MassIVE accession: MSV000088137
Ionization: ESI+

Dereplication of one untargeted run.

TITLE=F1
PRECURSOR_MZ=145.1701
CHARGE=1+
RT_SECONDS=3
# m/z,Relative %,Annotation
72.081,6,C4H10N+
84.960,6,
99.044,15,
100.112,100,C6H14N+
101.115,7,
121.966,10,
122.019,27,
123.965,4,
$$$$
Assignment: Ion C8H21N2+, likely [M+H]+ of C8H20N2; structure open. Class: Organonitrogen compounds. Estimated probability 0.96.

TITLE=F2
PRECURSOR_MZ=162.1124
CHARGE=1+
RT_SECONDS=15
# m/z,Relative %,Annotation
55.055,1,C4H7+
60.081,21,C3H10N+
61.085,1,
69.034,2,C4H5O+
70.065,2,C4H8N+
84.044,1,C4H6NO+
85.028,8,C4H5O2+
97.028,1,
98.060,1,C5H8NO+
100.967,2,
101.060,3,C5H9O2+
102.063,2,
102.091,6,C5H12NO+
103.039,25,C4H7O3+
116.071,1,C5H10NO2+
126.092,2,C7H12NO+
135.032,1,
162.112,100,C7H16NO3+ precursor
$$$$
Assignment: The ion is C7H16NO3+. Class: Organonitrogen compounds. Estimated probability 1.00.

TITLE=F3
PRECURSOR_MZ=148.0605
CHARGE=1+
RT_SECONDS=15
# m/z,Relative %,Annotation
56.050,5,C3H6N+
84.044,100,C4H6NO+
84.081,24,
85.048,5,
88.039,9,
102.055,33,C4H8NO2+
130.050,30,C5H8NO3+
130.086,11,
148.061,8,C5H10NO4+ precursor
$$$$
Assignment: Neutral formula C5H9NO4 ([M+H]+); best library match glutamic acid, SMILES NC(CCC(=O)O)C(=O)O. Class: Carboxylic acids and derivatives.

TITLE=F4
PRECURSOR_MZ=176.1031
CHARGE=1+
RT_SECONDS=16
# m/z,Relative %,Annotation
60.056,8,
70.065,76,C4H8N+
84.081,4,
101.060,6,
113.071,66,C5H9N2O+
114.055,14,C5H8NO2+
115.087,24,C5H11N2O+
116.071,20,C5H10NO2+
140.107,8,
159.076,100,C6H11N2O3+
160.080,8,
176.103,4,C6H14N3O3+ precursor
$$$$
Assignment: C6H13N3O3, seen as [M+H]+. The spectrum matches Citrulline, NC(=O)NCCCC(N)C(=O)O (MSI level 2). Belongs to Organic acids and derivatives > Carboxylic acids and derivatives.

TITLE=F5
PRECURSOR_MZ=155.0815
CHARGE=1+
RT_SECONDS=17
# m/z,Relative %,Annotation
72.081,5,C4H10N+
85.076,7,C4H9N2+
95.060,46,C5H7N2+
109.076,7,C6H9N2+
110.071,29,
137.071,100,C7H9N2O+
138.074,8,
155.082,50,C7H11N2O2+ precursor
$$$$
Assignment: Ion C7H11N2O2+, likely [M+H]+ of C7H10N2O2; structure open. Estimated probability 0.99.
Chance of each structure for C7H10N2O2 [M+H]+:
- 3-(1-methylimidazol-4-yl)propanoic acid, Cn1cnc(CCC(=O)O)c1, p=0.13
- none of these, p=0.87

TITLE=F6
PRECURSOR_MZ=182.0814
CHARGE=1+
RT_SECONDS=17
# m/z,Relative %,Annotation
87.044,30,
91.054,6,C7H7+
96.044,32,
113.964,24,
119.049,20,C8H7O+
123.044,34,C7H7O2+
124.040,4,
131.974,5,
136.076,100,C8H10NO+
137.079,9,
141.959,6,
147.044,18,C9H7O2+
165.055,38,C9H9O3+
182.081,70,C9H12NO3+ precursor
$$$$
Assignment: C9H11NO3, [M+H]+: Tyrosine or an isomer (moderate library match). NC(Cc1ccc(O)cc1)C(=O)O. Class: Carboxylic acids and derivatives.

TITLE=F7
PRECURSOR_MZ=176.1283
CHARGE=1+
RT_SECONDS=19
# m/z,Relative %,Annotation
55.055,13,C4H7+
58.066,15,C3H8N+
70.065,38,C4H8N+
72.081,9,C4H10N+
76.076,14,C3H10NO+
83.049,6,C5H7O+
88.039,7,C3H6NO2+
98.060,6,C5H8NO+
101.060,36,C5H9O2+
112.112,19,C7H14N+
113.071,32,
114.055,10,C5H8NO2+
115.087,13,
116.071,12,C5H10NO2+
140.107,54,C8H14NO+
158.117,19,C8H16NO2+
159.076,51,
176.128,100,C8H18NO3+ precursor
$$$$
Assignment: Ion C8H18NO3+, likely [M+H]+ of C8H17NO3; structure open. Estimated probability 0.99.
Chance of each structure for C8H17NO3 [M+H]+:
- 5-(2-hydroxypropylamino)pentanoic acid, CC(O)CNCCCCC(=O)O, p=0.24
- 5-(3-hydroxypropylamino)pentanoic acid, O=C(O)CCCCNCCCO, p=0.04
- none of these, p=0.72

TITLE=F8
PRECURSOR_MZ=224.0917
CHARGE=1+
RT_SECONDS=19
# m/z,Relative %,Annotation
55.055,51,C4H7+
59.050,6,C3H7O+
83.049,20,C5H7O+
85.028,12,C4H5O2+
87.044,6,C4H7O2+
96.044,26,C5H6NO+
101.060,96,C5H9O2+
102.063,5,
108.044,5,C6H6NO+
111.044,5,C6H7O2+
124.039,100,C6H6NO2+
125.043,6,
126.055,7,C6H8NO2+
131.034,5,C5H7O4+
140.034,7,C6H6NO3+
155.975,5,
206.081,5,C11H12NO3+
224.092,98,C11H14NO4+ precursor
$$$$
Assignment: Ion C11H14NO4+, likely [M]+ of C11H14NO4; structure open. Estimated probability 0.79.
Chance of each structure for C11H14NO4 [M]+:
- O=C(O)CCCC[n+]1cccc(C(=O)O)c1 (in silico), p=0.16
- none of these, p=0.84

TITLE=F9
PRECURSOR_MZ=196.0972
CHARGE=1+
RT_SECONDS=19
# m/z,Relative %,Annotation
55.055,13,C4H7+
72.081,5,C4H10N+
83.049,6,C5H7O+
85.028,10,C4H5O2+
87.044,3,C4H7O2+
96.044,50,C5H6NO+
97.048,3,
101.060,25,C5H9O2+
124.039,3,C6H6NO2+
127.039,6,C6H7O3+
145.050,5,
150.091,4,C9H12NO+
151.087,3,
152.071,8,C8H10NO2+
152.082,3,
178.086,5,C10H12NO2+
179.082,8,
196.097,100,C10H14NO3+ precursor
$$$$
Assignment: The ion is C10H14NO3+. Estimated probability 0.95.

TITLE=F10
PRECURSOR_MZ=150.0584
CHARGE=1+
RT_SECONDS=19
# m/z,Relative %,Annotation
56.050,91,C3H6N+
61.011,28,C2H5S+
74.060,8,C3H8NO+
87.026,10,C4H7S+
102.055,30,C4H8NO2+
104.053,100,C4H10NS+
105.056,5,
133.032,76,C5H9O2S+
150.058,13,C5H12NO2S+ precursor
$$$$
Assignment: [M+H]+, C5H11NO2S, C(N)(CCSC)C(=O)O, Methionine [level 2]. (Organic acids and derivatives > Carboxylic acids and derivatives)

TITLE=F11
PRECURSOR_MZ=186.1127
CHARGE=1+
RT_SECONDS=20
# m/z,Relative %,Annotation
70.065,42,C4H8N+
72.081,10,C4H10N+
82.065,10,C5H8N+
84.044,17,C4H6NO+
84.081,19,C5H10N+
102.091,11,C5H12NO+
114.055,8,C5H8NO2+
114.066,8,
115.050,13,
116.071,91,C5H10NO2+
126.055,8,C6H8NO2+
128.071,100,C6H10NO2+
130.086,30,C6H12NO2+
142.069,29,
142.086,17,C7H12NO2+
142.123,10,C8H16NO+
169.061,11,
186.113,24,C9H16NO3+ precursor
$$$$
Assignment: The ion is C9H16NO3+. Estimated probability 0.99.

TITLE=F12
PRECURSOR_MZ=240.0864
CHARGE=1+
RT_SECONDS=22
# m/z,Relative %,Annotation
55.055,11,C4H7+
83.049,4,C5H7O+
101.060,23,C5H9O2+
112.039,4,C5H6NO2+
140.034,100,C6H6NO3+
141.038,7,
194.082,4,C10H12NO3+
240.087,15,C11H14NO5+ precursor
$$$$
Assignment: Ion C11H14NO5+, likely [M+H]+ of C11H13NO5; structure open. Class: Pyridines and derivatives. Estimated probability 0.94.

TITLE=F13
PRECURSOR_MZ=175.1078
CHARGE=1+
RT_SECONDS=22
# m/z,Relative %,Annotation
55.055,4,C4H7+
70.065,14,C4H8N+
72.081,100,C4H10N+ valine immonium
73.084,5,
87.044,9,C4H7O2+
101.060,5,
113.071,10,C5H9N2O+
114.055,6,C5H8NO2+
116.071,8,C5H10NO2+
118.086,72,C5H12NO2+
119.090,5,
128.071,8,C6H10NO2+
129.102,83,C6H13N2O+
130.106,7,
130.123,5,
140.107,5,
159.076,14,C6H11N2O3+
175.108,5,C7H15N2O3+ precursor
$$$$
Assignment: C7H14N2O3, seen as [M+H]+. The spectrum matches Gly-Val, CC(C)C(NC(=O)CN)C(=O)O (MSI level 2). Compound class: Organic acids and derivatives > Carboxylic acids and derivatives.

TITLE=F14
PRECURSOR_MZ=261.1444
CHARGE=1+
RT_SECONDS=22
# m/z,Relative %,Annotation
69.070,4,C5H9+
86.096,100,C5H12N+
87.100,6,
114.066,4,
136.076,17,C8H10NO+
148.061,18,C5H10NO4+
216.032,20,
261.144,10,C11H21N2O5+ precursor
$$$$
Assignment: [M+H]+ of C11H20N2O5. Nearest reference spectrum Leu-Glu, CC(C)CC(N)C(=O)NC(CCC(=O)O)C(=O)O; the fit is partial, so an isomer is as likely. Compound class: Carboxylic acids and derivatives.

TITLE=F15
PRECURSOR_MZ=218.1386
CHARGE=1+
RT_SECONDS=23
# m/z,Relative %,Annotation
55.055,11,C4H7+
56.050,2,C3H6N+
72.081,2,C4H10N+
74.060,9,C3H8NO+
83.049,5,C5H7O+
84.081,2,C5H10N+
100.076,9,C5H10NO+
101.060,42,C5H9O2+
102.063,2,
112.076,3,C6H10NO+
118.086,14,C5H12NO2+
126.092,2,C7H12NO+
138.092,9,C8H12NO+
148.062,3,
154.123,7,C9H16NO+
182.118,18,C10H16NO2+
183.121,2,
218.139,100,C10H20NO4+ precursor
$$$$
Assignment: The ion is C10H20NO4+. Estimated probability 1.00.

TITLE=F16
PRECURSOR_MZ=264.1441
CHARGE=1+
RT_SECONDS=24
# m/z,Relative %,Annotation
86.096,25,C5H12N+
87.031,5,
88.039,5,C3H6NO2+
122.071,31,
131.058,15,
132.102,7,C6H14NO2+
144.048,7,
164.107,5,C10H14NO+
182.118,17,C10H16NO2+
200.128,100,C10H18NO3+
201.132,11,
210.113,5,C11H16NO3+
218.139,26,C10H20NO4+
228.123,63,C11H18NO4+
229.126,9,
246.133,85,C11H20NO5+
247.137,11,
264.144,5,C11H22NO6+ precursor
$$$$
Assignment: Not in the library, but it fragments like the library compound (CC(C)CC(NC(C=O)C(O)C(O)C(O)CO)C(=O)O) offset by -30.0106 = -CH2O. So [M+H]+ of C11H21NO6. The formula is firmer than the structure.

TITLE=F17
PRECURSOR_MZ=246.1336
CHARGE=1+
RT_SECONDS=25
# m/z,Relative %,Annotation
70.065,100,C4H8N+
72.081,18,C4H10N+
86.096,58,C5H12N+
99.044,12,C5H7O2+
100.076,17,C5H10NO+
116.071,16,C5H10NO2+
124.087,12,
128.071,12,C6H10NO2+
131.058,15,
158.091,13,
175.119,16,
182.118,31,C10H16NO2+
183.113,41,
186.113,17,C9H16NO3+
200.129,77,C10H18NO3+
228.123,36,C11H18NO4+
228.134,14,
246.133,76,C11H20NO5+ precursor
$$$$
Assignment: The ion is C11H20NO5+. Class: Carboxylic acids and derivatives. Estimated probability 0.98.

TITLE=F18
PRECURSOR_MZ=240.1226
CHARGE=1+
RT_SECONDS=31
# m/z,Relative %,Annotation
70.065,13,C4H8N+
87.044,9,C4H7O2+
89.060,9,C4H9O2+
101.060,23,C5H9O2+
102.091,9,C5H12NO+
111.055,12,
120.081,9,C8H10N+
122.060,9,C7H8NO+
128.032,25,
132.081,11,C9H10N+
138.092,11,C8H12NO+
140.034,14,C6H6NO3+
140.071,9,C7H10NO2+
156.077,9,
194.118,100,C11H16NO2+
195.122,14,
222.113,20,C12H16NO3+
240.122,99,C12H18NO4+ precursor
$$$$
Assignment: Best ion formula, uncertain: C12H18NO4+. Estimated probability 0.82.

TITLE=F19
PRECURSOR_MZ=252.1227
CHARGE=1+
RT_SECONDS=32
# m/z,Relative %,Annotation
55.055,29,C4H7+
59.050,4,C3H7O+
83.049,8,C5H7O+
101.060,45,C5H9O2+
137.046,10,
152.071,75,C8H10NO2+
153.074,9,
236.092,4,C12H14NO4+
252.123,100,C13H18NO4+ precursor
$$$$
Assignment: The ion is C13H18NO4+. Estimated probability 1.00.

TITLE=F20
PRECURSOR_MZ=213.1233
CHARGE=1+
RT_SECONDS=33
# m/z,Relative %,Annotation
70.065,28,C4H8N+
72.081,31,C4H10N+
84.044,13,C4H6NO+
86.060,13,C4H8NO+
87.044,12,C4H7O2+
88.076,16,C4H10NO+
89.060,100,C4H9O2+
116.071,45,C5H10NO2+
126.055,13,C6H8NO2+
133.086,44,C6H13O3+
167.081,11,C8H11N2O2+
170.080,13,
177.102,54,C10H13N2O+
185.104,38,
195.113,67,C10H15N2O2+
195.123,51,
196.097,16,C10H14NO3+
213.124,63,C10H17N2O3+ precursor
$$$$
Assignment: Ion C10H17N2O3+, likely [M+H]+ of C10H16N2O3; structure open. Estimated probability 0.96.
Chance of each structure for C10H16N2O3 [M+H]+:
- OCCc1cnc(CCO)c(CCO)n1 (in silico), p=0.13
- none of these, p=0.87
